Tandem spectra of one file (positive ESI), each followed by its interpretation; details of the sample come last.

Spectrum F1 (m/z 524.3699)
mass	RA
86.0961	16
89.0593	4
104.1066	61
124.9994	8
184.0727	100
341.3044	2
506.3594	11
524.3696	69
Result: Fragments are those of a lysophosphatidylcholine. Mass fits LPC 18:0, C26H54NO7P, as [M+H]+. RT = 244 s Energy setting: 35.
Peaks: 86.0961: C5H12N+ | 104.1066: C5H14NO+ | 124.9994: C2H6O4P+ | 184.0727: C5H15NO4P+ | 506.3594: C26H53NO6P+ | 524.3696: C26H55NO7P+ (precursor)

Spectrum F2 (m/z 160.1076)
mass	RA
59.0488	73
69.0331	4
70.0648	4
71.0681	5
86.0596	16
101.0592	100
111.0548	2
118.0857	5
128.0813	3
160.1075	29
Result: Likely formula C6H13N3O2 ([M+H]+, ion C6H14N3O2+). Likely class: Carboxylic acids and derivatives. Estimated probability 1.00. RT = 242 s Energy setting: 35.
Chance of each structure for C6H13N3O2 [M+H]+: Guanidinobutyric acid methyl ester, COC(=O)CCCNC(=N)N 49% | none of these 51%
Peaks: 59.0488: C3H7O+ | 69.0331: C4H5O+ | 86.0596: C4H8NO+ | 101.0592: C5H9O2+ | 118.0857: C5H12NO2+ | 160.1075: C6H14N3O2+ (precursor)

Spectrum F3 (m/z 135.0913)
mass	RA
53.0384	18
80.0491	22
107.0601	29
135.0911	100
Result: Likely formula C8H10N2 ([M+H]+, ion C8H11N2+). Estimated probability 0.97. RT = 243 s Energy setting: 35.
Chance of each structure for C8H10N2 [M+H]+: 6,7-Dihydro-5-methyl-5H-cyclopenta[b]pyrazine, CC1CCc2nccnc21 11% | none of these 89%
Peaks: 53.0384: C4H5+ | 80.0491: C5H6N+ | 107.0601: C6H7N2+ | 135.0911: C8H11N2+ (precursor)

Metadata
Organism or sample type: Homo sapiens
MS platform: Obitrap ID-X Tribrid
Method: HILIC, positive ESI, metabolomics
Material: tibial bone
Clinical group: deceased body donor
Time: 2-10 days (fresh, pre-placement)
Decomposition stage: Fresh
Data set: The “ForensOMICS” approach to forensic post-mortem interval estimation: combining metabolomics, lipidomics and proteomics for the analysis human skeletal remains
